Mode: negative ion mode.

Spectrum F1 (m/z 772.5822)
DOMINANT [over 50%]: [309.278 [C20H37O2-]]
MAJOR [15 to 50%]: [283.262 [C18H35O2-]	772.584 [precursor]]
MINOR [4 to 15%]: [126.903	480.308]
TRACE [up to 4%]: [112.984	281.243	331.150	574.719	594.387]
Result: C43H83NO8P-; most likely C43H84NO8P as [M-H]-. No structure assigned. Class: Glycerophospholipids. (p = 0.98). Retention 12.7 min. Collision energy 25.

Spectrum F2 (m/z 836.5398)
DOMINANT [over 50%]: [152.994 [C3H6O5P-]	283.262 [C18H35O2-]	419.254 [C21H40O6P-]	749.510]
MAJOR [15 to 50%]: [78.958 [O3P-]	329.248	437.268 [C28H37O4-]	836.537 [precursor]]
MINOR [4 to 15%]: [303.230 [C20H31O2-]	465.237 [C25H38O6P-]]
Result: Ion formula C46H79NO10P-; adduct and structure open. Class: Glycerophospholipids. (p = 1.00). Retention 9.6 min. Collision energy 25.

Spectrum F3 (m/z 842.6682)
DOMINANT [over 50%]: [634.610 [C41H80NO3-]	796.663 [C47H90NO8- loss of CH2O2]]
MAJOR [15 to 50%]: [89.022	101.022	113.022	119.033]
MINOR [4 to 15%]: [179.054 [C6H11O6-]	289.720	586.474	653.180]
Result: Ion formula C48H92NO10-; adduct and structure open. (p = 0.99). Retention 13.4 min. Collision energy 25.

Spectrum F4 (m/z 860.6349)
DOMINANT [over 50%]: [309.278 [C20H37O2-]	800.636]
MAJOR [15 to 50%]: [168.041 [C4H11NO4P-]	283.262 [C18H35O2-]	799.655]
MINOR [4 to 15%]: [78.958 [O3P-]	255.231 [C16H31O2-]	309.317	337.308 [C22H41O2-]	798.657]
Result: Ion formula C47H91NO10P-; adduct and structure open. Class: Glycerophospholipids. (p = 0.92). Retention 12.4 min. Collision energy 25.

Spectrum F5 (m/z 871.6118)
DOMINANT [over 50%]: [112.984 [C2H2NaO4-]]
MAJOR [15 to 50%]: [743.599]
MINOR [4 to 15%]: [305.246 [C20H33O2-]	306.249	811.610 [C42H88N2O10P- loss of C3HNa]]
TRACE [up to 4%]: [141.016	191.932	297.278	320.928	625.909]
Result: Ion formula C45H89N2NaO10P-; adduct and structure open. Another ion of the same compound would help confirm this. (p = 0.91). Retention 11.3 min. Collision energy 25.

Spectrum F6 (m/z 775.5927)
DOMINANT [over 50%]: [715.572 [C40H80N2O6P- loss of C2H4O2]]
MINOR [4 to 15%]: [168.041 [C4H11NO4P-]]
TRACE [up to 4%]: [78.957	178.887]
Result: [M+HCOO]- of SM 36:1;O2, C41H83N2O6P. (p = 0.96). Retention 10.1 min. Collision energy 25.

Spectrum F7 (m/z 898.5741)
DOMINANT [over 50%]: [112.984 [C2H2NaO4-]]
TRACE [up to 4%]: [279.231	770.573]
Result: Ion formula C46H86NNaO12P-; adduct and structure open. Another ion of the same compound would help confirm this. (p = 0.96). Retention 10.4 min. Collision energy 25.

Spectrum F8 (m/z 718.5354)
DOMINANT [over 50%]: [255.231 [C16H31O2-]]
MAJOR [15 to 50%]: [126.904	283.263 [C18H35O2-]	718.534 [precursor]]
MINOR [4 to 15%]: [174.955	242.942	303.103	480.309]
TRACE [up to 4%]: [168.960]
Result: [M-H]- of PE 34:0, C39H78NO8P. (p = 0.98). Retention 11.6 min. Collision energy 25.

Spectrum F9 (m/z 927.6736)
DOMINANT [over 50%]: [112.984 [C2H2NaO4-]]
MAJOR [15 to 50%]: [799.667]
MINOR [4 to 15%]: [702.832]
TRACE [up to 4%]: [205.140	245.120	416.913]
Result: Ion formula C49H97N2NaO10P-; adduct and structure open. Another ion of the same compound would help confirm this. (p = 0.97). Retention 13.6 min. Collision energy 25.

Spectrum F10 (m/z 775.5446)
DOMINANT [over 50%]: [281.247 [C18H33O2-]	775.543 [precursor]]
MAJOR [15 to 50%]: [283.262 [C18H35O2-]	309.277 [C20H37O2-]	715.571]
MINOR [4 to 15%]: [152.994 [C3H6O5P-]	168.022	255.230 [C16H31O2-]	259.194	677.935]
Result: Head-group and chain ions give phosphatidylglycerol (or its isomer BMP): PG 18:0_18:1, C42H81O10P, [M-H]-. Retention 10.3 min. Collision energy 25.

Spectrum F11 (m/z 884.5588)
DOMINANT [over 50%]: [112.984 [C2H2NaO4-]]
MAJOR [15 to 50%]: [96.958]
MINOR [4 to 15%]: [75.948	106.859	212.772	433.660	840.847]
Result: Ion formula C45H84NNaO12P-; adduct and structure open. Another ion of the same compound would help confirm this. (p = 0.97). Retention 9.9 min. Collision energy 25.

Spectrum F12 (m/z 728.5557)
DOMINANT [over 50%]: [279.231 [C18H31O2-]]
MAJOR [15 to 50%]: [728.559 [precursor]]
MINOR [4 to 15%]: [466.325 [C23H49NO6P-]]
TRACE [up to 4%]: [127.970	174.954	228.800	281.246	343.748	448.315	600.706]
Result: C41H79NO7P-; most likely C41H80NO7P as [M-H]-. No structure assigned. Class: Glycerophospholipids. (p = 0.99). Retention 11.6 min. Collision energy 25.

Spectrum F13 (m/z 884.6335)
DOMINANT [over 50%]: [305.247 [C20H33O2-]]
MAJOR [15 to 50%]: [311.293 [C20H39O2-]	824.616]
MINOR [4 to 15%]: [87.922	143.864	158.138	168.112	296.345	382.066	646.418]
Result: Lipid: PC 20:0_20:3 (C48H90NO8P, [M+HCOO]-). Retention 11.9 min. Collision energy 25.

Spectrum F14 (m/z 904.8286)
DOMINANT [over 50%]: [255.231 [C16H31O2-]]
MINOR [4 to 15%]: [283.263 [C18H35O2-]]
TRACE [up to 4%]: [154.979	322.698	600.815]
Result: Ion formula C57H110NO6-; adduct and structure open. (p = 0.95). Retention 17.0 min. Collision energy 25.

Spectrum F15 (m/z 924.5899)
DOMINANT [over 50%]: [112.984 [C2H2NaO4-]]
TRACE [up to 4%]: [305.246	796.579]
Result: Ion formula C48H88NNaO12P-; adduct and structure open. Another ion of the same compound would help confirm this. (p = 0.97). Retention 10.7 min. Collision energy 25.

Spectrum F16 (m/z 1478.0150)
DOMINANT [over 50%]: [255.232 [C16H31O2-]	303.231 [C20H31O2-]]
MAJOR [15 to 50%]: [738.498]
MINOR [4 to 15%]: [119.915	205.084	209.003	246.815	744.294]
Result: [2M-H]- of PE 36:4, C41H74NO8P. Another ion of the same compound would help confirm this. (p = 0.93). Retention 9.4 min. Collision energy 25.

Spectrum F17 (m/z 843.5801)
DOMINANT [over 50%]: [112.984 [C2H2NaO4-]]
MINOR [4 to 15%]: [269.246 [C17H33O2-]	305.246 [C20H33O2-]	306.250	715.570	783.569]
TRACE [up to 4%]: [110.926	429.948	491.140	802.831]
Result: Ion formula C43H85N2NaO10P-; adduct and structure open. Another ion of the same compound would help confirm this. (p = 0.95). Retention 10.1 min. Collision energy 25.

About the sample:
Organism: Mus musculus
Acquired on: Thermo Q Exactive Plus Orbitrap
Preparation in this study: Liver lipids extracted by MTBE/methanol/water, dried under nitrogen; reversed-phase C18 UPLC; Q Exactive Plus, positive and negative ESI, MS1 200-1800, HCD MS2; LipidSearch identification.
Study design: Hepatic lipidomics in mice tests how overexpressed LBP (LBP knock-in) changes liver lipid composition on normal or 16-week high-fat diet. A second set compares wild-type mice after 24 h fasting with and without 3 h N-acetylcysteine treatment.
Time: 16 weeks
Genotype: LBP overexpression knock-in (LBP KI/KI)
Method: negative mode, reversed phase C18
Material: liver
Treatment: high-fat diet
Study: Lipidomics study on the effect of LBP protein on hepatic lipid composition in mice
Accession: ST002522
